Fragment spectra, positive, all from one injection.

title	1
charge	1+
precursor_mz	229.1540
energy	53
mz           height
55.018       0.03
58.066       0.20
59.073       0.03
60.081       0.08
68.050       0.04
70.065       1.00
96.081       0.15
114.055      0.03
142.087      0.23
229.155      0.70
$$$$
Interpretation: Ion formula C11H21N2O3+; adduct and structure open. RT 666 s.
Possible structures for C11H20N2O3 [M]+ (probability): 0.30 Tmap, CC(C(=O)N1CCCC1C(=O)[O-])[N+](C)(C)C; 0.70 none of these
Annotated peaks: 58.066 C3H8N+; 60.081 C3H10N+; 70.065 C4H8N+; 96.081 C6H10N+; 142.087 C7H12NO2+ loss of C4H9NO; 229.155 precursor

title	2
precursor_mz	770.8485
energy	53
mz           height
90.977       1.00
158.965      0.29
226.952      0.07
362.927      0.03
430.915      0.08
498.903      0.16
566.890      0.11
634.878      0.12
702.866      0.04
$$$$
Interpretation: No annotation. RT 670 s.

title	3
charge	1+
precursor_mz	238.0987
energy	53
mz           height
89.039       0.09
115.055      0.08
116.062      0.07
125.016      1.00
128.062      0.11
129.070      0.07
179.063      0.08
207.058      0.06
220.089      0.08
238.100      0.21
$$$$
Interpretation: Level 2: Ketamine | C13H16ClNO | [M+H]+ | CNC1(c2ccccc2Cl)CCCCC1=O. RT 676 s.
Annotated peaks: 89.039 C7H5+; 115.055 C9H7+; 125.016 C7H6Cl+ chlorobenzyl; 128.062 C10H8+•; 129.070 C10H9+; 238.100 precursor

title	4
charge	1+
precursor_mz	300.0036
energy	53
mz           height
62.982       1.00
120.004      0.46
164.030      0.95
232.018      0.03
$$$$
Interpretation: Unassigned. RT 677 s.

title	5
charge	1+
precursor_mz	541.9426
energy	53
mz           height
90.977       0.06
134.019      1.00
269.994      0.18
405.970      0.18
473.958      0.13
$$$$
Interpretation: No annotation. RT 677 s.

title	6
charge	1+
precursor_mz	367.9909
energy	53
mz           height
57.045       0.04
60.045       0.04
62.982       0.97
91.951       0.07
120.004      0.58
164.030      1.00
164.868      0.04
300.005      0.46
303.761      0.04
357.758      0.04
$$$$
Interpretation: Unassigned. RT 680 s.

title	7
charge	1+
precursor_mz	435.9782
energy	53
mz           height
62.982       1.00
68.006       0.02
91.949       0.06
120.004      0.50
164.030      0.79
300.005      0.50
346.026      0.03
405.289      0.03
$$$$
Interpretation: No confident match or formula. RT 680 s.

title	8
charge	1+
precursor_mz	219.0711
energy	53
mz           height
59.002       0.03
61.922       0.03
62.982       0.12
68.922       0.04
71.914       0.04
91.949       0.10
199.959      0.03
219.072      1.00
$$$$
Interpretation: Unassigned. RT 687 s.

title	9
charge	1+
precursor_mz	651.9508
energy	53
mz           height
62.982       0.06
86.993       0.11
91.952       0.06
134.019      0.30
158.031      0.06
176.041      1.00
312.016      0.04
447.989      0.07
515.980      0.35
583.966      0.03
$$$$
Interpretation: Unassigned. RT 687 s.

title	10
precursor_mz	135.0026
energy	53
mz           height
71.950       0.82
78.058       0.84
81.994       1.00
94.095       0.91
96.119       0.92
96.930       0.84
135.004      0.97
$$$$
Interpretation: Unknown. RT 693 s.

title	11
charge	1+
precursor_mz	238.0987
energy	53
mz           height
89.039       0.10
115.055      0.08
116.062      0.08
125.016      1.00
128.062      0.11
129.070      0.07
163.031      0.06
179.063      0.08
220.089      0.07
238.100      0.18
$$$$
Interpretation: C13H16ClNO, seen as [M+H]+. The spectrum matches Ketamine, C1CCCC(=O)C1(NC)c1ccccc1Cl (MSI level 2). RT 699 s.
Annotated peaks: 89.039 C7H5+; 115.055 C9H7+; 125.016 C7H6Cl+ chlorobenzyl; 128.062 C10H8+•; 129.070 C10H9+; 163.031 C10H8Cl+ loss of C3H9NO; 238.100 precursor

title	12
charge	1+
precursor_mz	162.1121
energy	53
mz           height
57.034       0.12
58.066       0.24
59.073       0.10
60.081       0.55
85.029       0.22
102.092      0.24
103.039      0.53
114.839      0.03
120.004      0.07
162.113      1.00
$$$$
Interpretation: Ion formula C7H16NO3+; adduct and structure open. RT 699 s.
Annotated peaks: 57.034 C3H5O+; 58.066 C3H8N+; 60.081 C3H10N+; 85.029 C4H5O2+ loss of C3H11NO; 102.092 C5H12NO+ loss of C2H4O2; 103.039 C4H7O3+ loss of C3H9N; 162.113 precursor

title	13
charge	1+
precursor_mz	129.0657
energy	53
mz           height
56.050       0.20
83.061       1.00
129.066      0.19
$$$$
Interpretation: C5H9N2O2+; most likely C5H8N2O2 as [M+H]+. No structure assigned. RT 702 s.
Possible structures for C5H8N2O2 [M+H]+ (probability): 0.10 1,2,5,6-tetrahydropyrimidine-6-carboxylic acid, O=C(O)C1CC=NCN1; 0.07 1,4,5,6-tetrahydropyridazine-6-carboxylic acid, O=C(O)C1CCC=NN1; 0.05 2-Amino-4-cyanobutanoic acid, N#CCCC(N)C(=O)O; 0.78 none of these
Annotated peaks: 56.050 C3H6N+ loss of C2H3NO2; 83.061 C4H7N2+ loss of CH2O2; 129.066 precursor

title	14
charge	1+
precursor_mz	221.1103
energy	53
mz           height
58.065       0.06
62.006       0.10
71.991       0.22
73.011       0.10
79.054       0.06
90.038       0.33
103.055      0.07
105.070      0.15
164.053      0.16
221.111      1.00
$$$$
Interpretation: Putatively Xylazine (C12H16N2S, [M+H]+): Cc1cccc(C)c1NC1=NCCCS1. RT 709 s.
Annotated peaks: 58.065 C3H8N+; 62.006 CH4NS+; 71.991 C2H2NS+; 73.011 C3H5S+; 90.038 C3H8NS+; 103.055 C8H7+; 105.070 C8H9+ from *c1c(C)cccc1C; 164.053 C9H10NS+ loss of C3H7N; 221.111 precursor

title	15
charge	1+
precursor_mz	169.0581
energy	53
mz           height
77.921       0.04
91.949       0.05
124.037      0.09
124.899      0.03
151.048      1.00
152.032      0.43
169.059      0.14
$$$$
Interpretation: Glutamine, NC(=O)CCC(N)C(=O)O; C5H10N2O3, [M+Na]+. No standard was run. RT 719 s.
Possible structures for C5H10N2O3 [M+Na]+ (probability): 0.94 Glutamine, NC(=O)CCC(N)C(=O)O; 0.06 none of these
Annotated peaks: 124.037 C4H7NNaO2+ loss of CH3NO; 151.048 C5H8N2NaO2+ loss of H2O; 152.032 C5H7NNaO3+ loss of NH3; 169.059 precursor

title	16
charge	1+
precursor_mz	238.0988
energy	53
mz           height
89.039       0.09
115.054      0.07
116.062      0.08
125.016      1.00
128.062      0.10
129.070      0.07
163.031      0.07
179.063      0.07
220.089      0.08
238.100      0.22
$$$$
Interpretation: [M+H]+ of Ketamine (C13H16ClNO); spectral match. CNC1(c2ccccc2Cl)CCCCC1=O Regioisomers cannot be ruled out by MS2. RT 722 s.
Annotated peaks: 89.039 C7H5+; 115.054 C9H7+; 125.016 C7H6Cl+ chlorobenzyl; 128.062 C10H8+•; 129.070 C10H9+; 163.031 C10H8Cl+ loss of C3H9NO; 238.100 precursor

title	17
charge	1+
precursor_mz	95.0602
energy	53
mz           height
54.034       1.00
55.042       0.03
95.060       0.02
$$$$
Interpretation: Ion formula C5H7N2+; adduct and structure open. RT 722 s.
Annotated peaks: 54.034 C3H4N+ loss of C2H3N; 95.060 precursor

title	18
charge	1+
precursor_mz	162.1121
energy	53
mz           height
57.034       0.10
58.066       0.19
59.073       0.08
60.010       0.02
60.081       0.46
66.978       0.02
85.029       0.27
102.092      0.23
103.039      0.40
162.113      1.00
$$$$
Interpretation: Ion formula C7H16NO3+; adduct and structure open. RT 725 s.
Annotated peaks: 57.034 C3H5O+; 58.066 C3H8N+; 60.081 C3H10N+; 85.029 C4H5O2+ loss of C3H11NO; 102.092 C5H12NO+ loss of C2H4O2; 103.039 C4H7O3+ loss of C3H9N; 162.113 precursor

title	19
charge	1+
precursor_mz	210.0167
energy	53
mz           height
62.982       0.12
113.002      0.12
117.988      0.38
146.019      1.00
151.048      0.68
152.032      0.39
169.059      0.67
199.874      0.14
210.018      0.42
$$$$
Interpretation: No annotation. RT 725 s.

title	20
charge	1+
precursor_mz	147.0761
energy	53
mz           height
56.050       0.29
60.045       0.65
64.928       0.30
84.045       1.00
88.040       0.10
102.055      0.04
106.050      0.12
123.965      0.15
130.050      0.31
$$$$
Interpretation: Ion formula C5H11N2O3+; adduct and structure open. RT 738 s.
Annotated peaks: 56.050 C3H6N+ loss of C2H5NO3; 60.045 C2H6NO+ loss of C3H5NO2; 84.045 C4H6NO+ loss of CH5NO2; 88.040 C3H6NO2+ loss of C2H5NO; 106.050 C3H8NO3+ loss of C2H3N; 130.050 C5H8NO3+ loss of NH3

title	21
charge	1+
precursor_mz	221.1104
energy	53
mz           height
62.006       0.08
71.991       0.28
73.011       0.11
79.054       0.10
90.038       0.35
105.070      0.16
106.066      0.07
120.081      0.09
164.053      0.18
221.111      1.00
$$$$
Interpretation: Tentative: Xylazine (C12H16N2S, [M+H]+), S1CCCN=C1Nc1c(C)cccc1C, or a close isomer. RT 738 s.
Annotated peaks: 62.006 CH4NS+; 71.991 C2H2NS+; 73.011 C3H5S+; 90.038 C3H8NS+; 105.070 C8H9+; 106.066 C7H8N+; 120.081 C8H10N+; 164.053 C9H10NS+ loss of C3H7N; 221.111 precursor

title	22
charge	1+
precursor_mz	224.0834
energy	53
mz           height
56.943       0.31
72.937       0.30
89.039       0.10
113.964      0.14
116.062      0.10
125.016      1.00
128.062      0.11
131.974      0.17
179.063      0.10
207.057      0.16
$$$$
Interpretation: Ion formula C12H15ClNO+; adduct and structure open. RT 739 s.
Annotated peaks: 89.039 C7H5+; 125.016 C7H6Cl+ loss of C5H9NO; 128.062 C10H8+•; 179.063 C11H12Cl+ loss of CH3NO; 207.057 C12H12ClO+ loss of NH3

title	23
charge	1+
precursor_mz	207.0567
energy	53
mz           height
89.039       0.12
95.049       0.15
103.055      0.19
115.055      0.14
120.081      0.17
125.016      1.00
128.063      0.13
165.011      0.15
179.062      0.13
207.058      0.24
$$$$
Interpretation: Level 4: C12H12ClO+. Co-elutes with scan 22, which gives this ion as a fragment: possibly formed in the source. RT 742 s.
Annotated peaks: 89.039 C7H5+; 95.049 C6H7O+; 103.055 C8H7+; 115.055 C9H7+ loss of C3H5ClO; 125.016 C7H6Cl+ loss of C5H6O; 128.063 C10H8+•; 165.011 C9H6ClO+ loss of C3H6; 179.062 C11H12Cl+ loss of CO; 207.058 precursor

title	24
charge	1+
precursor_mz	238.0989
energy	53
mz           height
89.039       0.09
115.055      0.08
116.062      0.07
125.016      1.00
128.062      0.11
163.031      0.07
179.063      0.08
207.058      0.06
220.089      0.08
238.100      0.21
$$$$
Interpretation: C13H16ClNO, seen as [M+H]+. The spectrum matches Ketamine, c1cccc(Cl)c1C1(NC)CCCCC1=O (MSI level 2). RT 745 s.
Annotated peaks: 89.039 C7H5+; 115.055 C9H7+; 125.016 C7H6Cl+ chlorobenzyl; 128.062 C10H8+•; 163.031 C10H8Cl+ loss of C3H9NO; 238.100 precursor

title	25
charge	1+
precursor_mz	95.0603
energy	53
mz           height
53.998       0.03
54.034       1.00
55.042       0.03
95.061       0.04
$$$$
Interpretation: Ion formula C5H7N2+; adduct and structure open. RT 745 s.
Annotated peaks: 54.034 C3H4N+ loss of C2H3N; 95.061 precursor

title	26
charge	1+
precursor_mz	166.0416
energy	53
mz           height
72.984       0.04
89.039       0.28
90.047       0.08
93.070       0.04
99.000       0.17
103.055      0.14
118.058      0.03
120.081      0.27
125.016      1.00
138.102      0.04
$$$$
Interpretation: Ion formula C9H9ClN+; adduct and structure open. RT 745 s.
Annotated peaks: 89.039 C7H5+ loss of C2H4ClN; 99.000 C5H4Cl+ loss of C4H5N; 103.055 C8H7+ loss of CH2ClN; 125.016 C7H6Cl+ loss of C2H3N

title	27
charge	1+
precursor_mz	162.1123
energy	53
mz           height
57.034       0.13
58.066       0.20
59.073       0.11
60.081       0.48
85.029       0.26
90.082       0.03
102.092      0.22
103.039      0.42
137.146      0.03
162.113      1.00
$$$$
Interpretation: Ion formula C7H16NO3+; adduct and structure open. RT 748 s.
Annotated peaks: 57.034 C3H5O+; 58.066 C3H8N+; 60.081 C3H10N+; 85.029 C4H5O2+ loss of C3H11NO; 102.092 C5H12NO+ loss of C2H4O2; 103.039 C4H7O3+ loss of C3H9N; 162.113 precursor

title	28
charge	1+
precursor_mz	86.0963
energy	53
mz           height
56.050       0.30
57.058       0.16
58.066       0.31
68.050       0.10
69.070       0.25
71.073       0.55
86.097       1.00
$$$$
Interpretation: Ion formula C5H12N+; adduct and structure open. RT 749 s.
Annotated peaks: 56.050 C3H6N+ loss of C2H6; 58.066 C3H8N+ loss of C2H4; 69.070 C5H9+ loss of NH3; 86.097 precursor

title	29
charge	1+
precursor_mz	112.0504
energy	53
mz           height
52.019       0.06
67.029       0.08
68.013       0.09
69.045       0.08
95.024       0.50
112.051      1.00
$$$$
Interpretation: Cytosine, C4H5N3O, [M+H]+, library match (level 2). SMILES c1cnc(=O)[nH]c1N. RT 749 s.
Annotated peaks: 52.019 C3H2N+ loss of CH4N2O; 67.029 C3H3N2+ loss of CH3NO; 68.013 C3H2NO+ loss of CH4N2; 69.045 C3H5N2+ loss of HNCO; 95.024 C4H3N2O+ loss of NH3; 112.051 precursor

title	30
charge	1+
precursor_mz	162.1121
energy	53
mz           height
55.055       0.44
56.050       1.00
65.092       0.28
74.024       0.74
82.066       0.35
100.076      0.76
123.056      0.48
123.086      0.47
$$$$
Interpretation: Ion formula C7H16NO3+; adduct and structure open. RT 752 s.
Annotated peaks: 55.055 C4H7+; 56.050 C3H6N+; 74.024 C2H4NO2+ loss of C5H12O; 82.066 C5H8N+ loss of C2H8O3; 100.076 C5H10NO+ loss of C2H6O2

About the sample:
Species: Rattus norvegicus
Mass spectrometer: Thermo Q Exactive Orbitrap
Preparation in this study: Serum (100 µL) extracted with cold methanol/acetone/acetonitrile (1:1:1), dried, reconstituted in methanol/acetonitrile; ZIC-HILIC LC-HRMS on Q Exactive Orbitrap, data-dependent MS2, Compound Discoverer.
Time: 3 weeks treatment
Dose: 15 mg/kg/day
Treatment: fluoxetine
Material: serum
Health: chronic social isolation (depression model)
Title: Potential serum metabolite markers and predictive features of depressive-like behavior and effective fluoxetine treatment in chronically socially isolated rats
